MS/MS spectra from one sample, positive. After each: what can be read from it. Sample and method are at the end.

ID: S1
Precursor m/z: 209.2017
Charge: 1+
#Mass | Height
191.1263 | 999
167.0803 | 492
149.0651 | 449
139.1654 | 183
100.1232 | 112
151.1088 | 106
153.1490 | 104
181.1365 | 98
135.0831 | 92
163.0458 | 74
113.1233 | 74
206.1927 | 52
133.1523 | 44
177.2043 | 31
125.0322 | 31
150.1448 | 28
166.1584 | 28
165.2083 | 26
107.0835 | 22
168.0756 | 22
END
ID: No confident match or formula. Observed at 12.7 min.

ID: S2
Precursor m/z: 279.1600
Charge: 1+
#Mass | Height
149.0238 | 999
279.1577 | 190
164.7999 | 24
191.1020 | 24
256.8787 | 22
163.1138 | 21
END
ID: C16H23O4+; most likely C16H22O4 as [M+H]+. No structure assigned. Class: Benzene and substituted derivatives. Observed at 19.1 min.
Chance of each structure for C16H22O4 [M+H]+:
Dibutyl phthalate, CCCCOC(=O)c1ccccc1C(=O)OCCCC (0.35)
Diisobutyl phthalate, CC(C)COC(=O)c1ccccc1C(=O)OCC(C)C (0.08)
Octyl hydrogen phthalate, CCCCCCCCOC(=O)c1ccccc1C(=O)O (0.06)
none of these (0.51)

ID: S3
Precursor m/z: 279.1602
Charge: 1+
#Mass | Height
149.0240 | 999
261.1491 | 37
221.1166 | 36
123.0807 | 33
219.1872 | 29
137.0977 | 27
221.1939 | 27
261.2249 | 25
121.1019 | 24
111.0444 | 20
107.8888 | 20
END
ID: C16H23O4+; most likely C16H22O4 as [M+H]+. No structure assigned. Class: Benzene and substituted derivatives. Observed at 14.7 min.
Chance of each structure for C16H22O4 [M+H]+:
Dibutyl phthalate, CCCCOC(=O)c1ccccc1C(=O)OCCCC (0.30)
MEHP, CCCCC(CC)COC(=O)c1ccccc1C(=O)O (0.12)
Octyl hydrogen phthalate, CCCCCCCCOC(=O)c1ccccc1C(=O)O (0.07)
Diisobutyl phthalate, CC(C)COC(=O)c1ccccc1C(=O)OCC(C)C (0.07)
none of these (0.44)

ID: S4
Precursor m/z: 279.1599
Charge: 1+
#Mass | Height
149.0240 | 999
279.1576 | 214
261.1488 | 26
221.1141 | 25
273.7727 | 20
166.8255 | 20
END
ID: C16H23O4+; most likely C16H22O4 as [M+H]+. No structure assigned. Class: Benzene and substituted derivatives. Observed at 16.4 min.
Chance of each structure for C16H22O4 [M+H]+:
Dibutyl phthalate, CCCCOC(=O)c1ccccc1C(=O)OCCCC (0.29)
Diisobutyl phthalate, CC(C)COC(=O)c1ccccc1C(=O)OCC(C)C (0.07)
Octyl hydrogen phthalate, CCCCCCCCOC(=O)c1ccccc1C(=O)O (0.05)
none of these (0.59)

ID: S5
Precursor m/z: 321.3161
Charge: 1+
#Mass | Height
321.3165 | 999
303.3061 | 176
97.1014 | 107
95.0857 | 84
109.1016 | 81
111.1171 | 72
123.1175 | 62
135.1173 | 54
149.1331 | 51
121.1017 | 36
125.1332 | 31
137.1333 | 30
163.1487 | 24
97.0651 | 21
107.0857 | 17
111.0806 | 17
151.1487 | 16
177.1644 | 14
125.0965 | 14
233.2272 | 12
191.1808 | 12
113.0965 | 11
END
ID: Main product ions: 303.3061 C22H39+, 97.1014 C7H13+, 95.0857 C7H11+. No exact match. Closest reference: Lactobacillic acid, CCCCCCC1CC1CCCCCCCCCC(=O)O ([M+H-H2O]+ 279.2682), shifted by +42.0470 (+C3H6). Ion formula C22H41O+. Observed at 13.9 min.

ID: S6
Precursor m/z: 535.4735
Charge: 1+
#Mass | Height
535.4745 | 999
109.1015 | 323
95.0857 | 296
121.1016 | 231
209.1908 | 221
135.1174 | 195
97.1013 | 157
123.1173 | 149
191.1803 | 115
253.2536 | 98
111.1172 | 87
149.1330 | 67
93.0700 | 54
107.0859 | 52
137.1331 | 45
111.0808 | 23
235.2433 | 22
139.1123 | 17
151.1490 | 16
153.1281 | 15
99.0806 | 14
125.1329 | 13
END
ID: Main product ions: 121.1016 C9H13+, 109.1015 C8H13+, 95.0857 C7H11+. Composition C34H63O4+; not identified further. Class: Glycerolipids. Observed at 13.4 min.

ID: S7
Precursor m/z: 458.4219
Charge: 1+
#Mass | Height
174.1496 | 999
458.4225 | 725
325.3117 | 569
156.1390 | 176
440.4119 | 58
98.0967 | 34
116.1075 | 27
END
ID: Assigned ions: 440.4119 C27H54NO3+, 325.3117 C21H41O2+, 174.1496 C9H20NO2+, 156.1390 C9H18NO+. C27H56NO4+; most likely C27H55NO4 as [M+H]+. No structure assigned. Class: Fatty Acyls. Observed at 14.5 min.
Chance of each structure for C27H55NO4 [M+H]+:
CCCCCCCCCCCCCCCCCC(=O)OC(C)CN(CC(C)O)CC(C)O (in silico) (0.10)
none of these (0.90)

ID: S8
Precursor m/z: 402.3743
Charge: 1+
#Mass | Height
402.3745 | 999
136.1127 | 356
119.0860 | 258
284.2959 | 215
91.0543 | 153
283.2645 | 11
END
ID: Assigned ions: 136.1127 C9H14N+, 119.0860 C9H11+. C27H48NO+; most likely C27H47NO as [M+H]+. No structure assigned. Observed at 14.5 min.
Chance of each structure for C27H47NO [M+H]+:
N-(2-phenylpropyl)octadecanamide, CCCCCCCCCCCCCCCCCC(=O)NCC(C)c1ccccc1 (0.30)
N-(1-phenylpropyl)octadecanamide, CCCCCCCCCCCCCCCCCC(=O)NC(CC)c1ccccc1 (0.17)
N-[2-(4-methylphenyl)ethyl]octadecanamide, CCCCCCCCCCCCCCCCCC(=O)NCCc1ccc(C)cc1 (0.07)
none of these (0.46)

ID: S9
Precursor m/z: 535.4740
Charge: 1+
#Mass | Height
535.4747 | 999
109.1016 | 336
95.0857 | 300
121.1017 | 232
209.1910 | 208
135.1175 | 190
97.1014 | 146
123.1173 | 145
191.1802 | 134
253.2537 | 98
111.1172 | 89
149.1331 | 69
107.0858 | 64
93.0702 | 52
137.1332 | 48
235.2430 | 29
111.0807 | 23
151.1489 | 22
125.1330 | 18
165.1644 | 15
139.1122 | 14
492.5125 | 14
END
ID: Peaks explained: 209.1910 C14H25O+, 135.1175 C10H15+, 121.1017 C9H13+, 109.1016 C8H13+, 97.1014 C7H13+, 95.0857 C7H11+. Composition C34H63O4+; not identified further. Class: Glycerolipids. Observed at 13.6 min.

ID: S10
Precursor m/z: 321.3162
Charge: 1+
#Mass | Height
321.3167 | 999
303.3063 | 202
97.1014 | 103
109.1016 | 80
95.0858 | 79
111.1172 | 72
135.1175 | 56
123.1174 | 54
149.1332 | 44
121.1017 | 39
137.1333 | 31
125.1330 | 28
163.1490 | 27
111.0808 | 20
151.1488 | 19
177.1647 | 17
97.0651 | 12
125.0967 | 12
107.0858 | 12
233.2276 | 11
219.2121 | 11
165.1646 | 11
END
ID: Fragments: 303.3063 C22H39+, 97.1014 C7H13+. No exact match. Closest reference: Lactobacillic acid, CCCCCCC1CC1CCCCCCCCCC(=O)O ([M+H-H2O]+ 279.2682), shifted by +42.0470 (+C3H6). That gives C22H41O+. Observed at 13.7 min.

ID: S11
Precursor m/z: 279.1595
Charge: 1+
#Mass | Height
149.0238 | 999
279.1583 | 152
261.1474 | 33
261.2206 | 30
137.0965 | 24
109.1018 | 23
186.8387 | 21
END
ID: C16H23O4+; most likely C16H22O4 as [M+H]+. No structure assigned. Class: Benzene and substituted derivatives. Observed at 18.6 min.
Chance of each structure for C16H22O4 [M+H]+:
Dibutyl phthalate, CCCCOC(=O)c1ccccc1C(=O)OCCCC (0.30)
MEHP, CCCCC(CC)COC(=O)c1ccccc1C(=O)O (0.12)
Octyl hydrogen phthalate, CCCCCCCCOC(=O)c1ccccc1C(=O)O (0.07)
Diisobutyl phthalate, CC(C)COC(=O)c1ccccc1C(=O)OCC(C)C (0.07)
none of these (0.44)

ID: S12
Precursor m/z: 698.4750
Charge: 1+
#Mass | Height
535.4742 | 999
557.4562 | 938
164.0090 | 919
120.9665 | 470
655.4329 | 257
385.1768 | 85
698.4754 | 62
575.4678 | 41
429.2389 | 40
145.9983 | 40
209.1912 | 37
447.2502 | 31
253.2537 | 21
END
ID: Peaks explained: 557.4562 C34H62NaO4+, 164.0090 C2H8NNaO4P+. C36H70NNaO8P+; most likely C36H70NO8P as [M+Na]+. No structure assigned. Class: Glycerophospholipids. Observed at 17.9 min.

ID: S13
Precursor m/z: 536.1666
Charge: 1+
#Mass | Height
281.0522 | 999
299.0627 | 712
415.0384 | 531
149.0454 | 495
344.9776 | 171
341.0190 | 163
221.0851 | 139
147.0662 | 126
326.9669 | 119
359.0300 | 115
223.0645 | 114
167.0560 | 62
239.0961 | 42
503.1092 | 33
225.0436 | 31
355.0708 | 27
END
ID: Unknown. Observed at 18.4 min.

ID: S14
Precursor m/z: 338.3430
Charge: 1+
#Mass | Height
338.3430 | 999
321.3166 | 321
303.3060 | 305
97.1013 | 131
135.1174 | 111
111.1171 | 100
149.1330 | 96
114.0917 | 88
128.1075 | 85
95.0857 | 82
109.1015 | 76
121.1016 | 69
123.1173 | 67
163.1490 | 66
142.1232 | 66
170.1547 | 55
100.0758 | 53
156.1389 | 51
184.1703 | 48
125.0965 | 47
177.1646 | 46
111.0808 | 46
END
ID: Peaks explained: 321.3166 C22H41O+, 303.3060 C22H39+, 149.1330 C11H17+, 135.1174 C10H15+, 111.1171 C8H15+, 97.1013 C7H13+. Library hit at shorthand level: FA 22:1 amide | C22H43NO | [M+H]+. (fatty acid amide). Observed at 14.0 min.

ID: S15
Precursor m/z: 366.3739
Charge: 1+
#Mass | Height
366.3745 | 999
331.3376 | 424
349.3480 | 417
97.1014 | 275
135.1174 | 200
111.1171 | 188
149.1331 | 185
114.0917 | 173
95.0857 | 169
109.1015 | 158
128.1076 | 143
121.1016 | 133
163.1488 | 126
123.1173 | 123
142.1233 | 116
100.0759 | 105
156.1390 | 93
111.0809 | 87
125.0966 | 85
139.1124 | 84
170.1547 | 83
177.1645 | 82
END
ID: Fragment formulas: 349.3480 C24H45O+, 331.3376 C24H43+, 97.1014 C7H13+. C24H48NO+; most likely C24H47NO as [M+H]+. No structure assigned. Class: Fatty Acyls. Observed at 16.3 min.

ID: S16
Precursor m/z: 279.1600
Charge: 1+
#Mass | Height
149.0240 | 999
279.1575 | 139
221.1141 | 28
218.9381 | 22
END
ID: C16H23O4+; most likely C16H22O4 as [M+H]+. No structure assigned. Class: Benzene and substituted derivatives. Observed at 17.1 min.
Chance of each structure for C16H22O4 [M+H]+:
Diisobutyl phthalate, CC(C)COC(=O)c1ccccc1C(=O)OCC(C)C (0.30)
Dibutyl phthalate, CCCCOC(=O)c1ccccc1C(=O)OCCCC (0.07)
Octyl hydrogen phthalate, CCCCCCCCOC(=O)c1ccccc1C(=O)O (0.06)
none of these (0.57)

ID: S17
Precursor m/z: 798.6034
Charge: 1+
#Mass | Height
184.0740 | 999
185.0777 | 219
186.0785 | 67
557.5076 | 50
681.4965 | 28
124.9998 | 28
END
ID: Main product ions: 557.5076 C34H70O3P+, 184.0740 C5H15NO4P+. Composition C45H85NO8P+; not identified further. Class: Glycerophospholipids. Observed at 19.2 min.

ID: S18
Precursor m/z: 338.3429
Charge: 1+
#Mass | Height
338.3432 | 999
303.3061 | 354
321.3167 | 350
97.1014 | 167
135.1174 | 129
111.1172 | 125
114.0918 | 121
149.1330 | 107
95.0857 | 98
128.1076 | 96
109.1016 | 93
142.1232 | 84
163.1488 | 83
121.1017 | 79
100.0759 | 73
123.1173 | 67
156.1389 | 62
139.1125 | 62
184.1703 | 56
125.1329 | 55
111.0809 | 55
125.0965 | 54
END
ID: Fragment formulas: 321.3167 C22H41O+, 303.3061 C22H39+, 97.1014 C7H13+. FA 22:1 amide, C22H43NO, [M+H]+ (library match). The chain is known only by its carbons and double bonds. Belongs to fatty acid amide. Observed at 13.8 min.

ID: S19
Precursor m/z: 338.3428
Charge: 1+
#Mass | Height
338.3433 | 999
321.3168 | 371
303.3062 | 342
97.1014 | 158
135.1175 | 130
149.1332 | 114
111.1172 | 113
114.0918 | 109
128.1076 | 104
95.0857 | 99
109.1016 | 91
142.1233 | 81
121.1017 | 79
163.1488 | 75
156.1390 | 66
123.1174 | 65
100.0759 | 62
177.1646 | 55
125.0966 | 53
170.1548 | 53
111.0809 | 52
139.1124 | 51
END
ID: Peaks explained: 321.3168 C22H41O+, 303.3062 C22H39+, 135.1175 C10H15+, 97.1014 C7H13+. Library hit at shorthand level: FA 22:1 amide | C22H43NO | [M+H]+. Double-bond position and branching are not determined. (fatty acid amide). Observed at 13.6 min.

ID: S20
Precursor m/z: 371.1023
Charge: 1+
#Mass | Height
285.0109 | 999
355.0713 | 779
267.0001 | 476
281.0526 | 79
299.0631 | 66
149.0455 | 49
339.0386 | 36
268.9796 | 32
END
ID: No annotation. Observed at 13.6 min.

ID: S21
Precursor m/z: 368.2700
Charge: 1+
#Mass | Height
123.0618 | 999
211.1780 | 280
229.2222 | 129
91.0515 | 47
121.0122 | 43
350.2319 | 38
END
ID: Unknown. Observed at 13.4 min.

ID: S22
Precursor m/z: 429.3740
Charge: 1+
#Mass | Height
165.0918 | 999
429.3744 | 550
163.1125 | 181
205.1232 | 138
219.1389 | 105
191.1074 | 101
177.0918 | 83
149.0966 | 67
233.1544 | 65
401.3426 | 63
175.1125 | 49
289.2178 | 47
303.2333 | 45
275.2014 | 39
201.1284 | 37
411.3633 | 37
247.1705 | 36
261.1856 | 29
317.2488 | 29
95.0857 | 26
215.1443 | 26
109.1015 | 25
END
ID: Main product ions: 165.0918 C10H13O2+, 163.1125 C11H15O+. Composition C29H49O2+; not identified further. Class: Prenol lipids. Observed at 15.8 min.

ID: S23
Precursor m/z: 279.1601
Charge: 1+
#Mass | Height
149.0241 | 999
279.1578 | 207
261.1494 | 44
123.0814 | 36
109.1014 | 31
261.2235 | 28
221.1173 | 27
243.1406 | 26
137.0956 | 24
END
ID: Fragments: 261.1494 C16H21O3+, 149.0241 C8H5O3+. C16H23O4+; most likely C16H22O4 as [M+H]+. No structure assigned. Class: Benzene and substituted derivatives. Observed at 14.8 min.
Chance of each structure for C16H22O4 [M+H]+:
Dibutyl phthalate, CCCCOC(=O)c1ccccc1C(=O)OCCCC (0.30)
MEHP, CCCCC(CC)COC(=O)c1ccccc1C(=O)O (0.12)
Octyl hydrogen phthalate, CCCCCCCCOC(=O)c1ccccc1C(=O)O (0.07)
Diisobutyl phthalate, CC(C)COC(=O)c1ccccc1C(=O)OCC(C)C (0.07)
none of these (0.44)

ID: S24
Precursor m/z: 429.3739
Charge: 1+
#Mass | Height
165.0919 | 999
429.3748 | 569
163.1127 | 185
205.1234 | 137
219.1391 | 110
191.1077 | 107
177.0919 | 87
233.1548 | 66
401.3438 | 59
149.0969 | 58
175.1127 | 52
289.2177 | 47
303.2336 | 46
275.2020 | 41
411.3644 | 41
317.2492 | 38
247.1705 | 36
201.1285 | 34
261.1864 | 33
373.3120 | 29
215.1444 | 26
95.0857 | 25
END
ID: Fragments: 219.1391 C14H19O2+, 205.1234 C13H17O2+, 191.1077 C12H15O2+, 177.0919 C11H13O2+, 165.0919 C10H13O2+, 163.1127 C11H15O+. Composition C29H49O2+; not identified further. Class: Prenol lipids. Observed at 15.6 min.

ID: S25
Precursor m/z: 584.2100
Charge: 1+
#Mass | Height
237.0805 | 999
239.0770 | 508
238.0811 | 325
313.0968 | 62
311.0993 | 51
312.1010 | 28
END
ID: No confident match or formula. Observed at 14.2 min.

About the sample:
Instrument: LTQ Velos ETD
Method: lipidomics LC-MS/MS positive mode
Run type: pooled QC
Data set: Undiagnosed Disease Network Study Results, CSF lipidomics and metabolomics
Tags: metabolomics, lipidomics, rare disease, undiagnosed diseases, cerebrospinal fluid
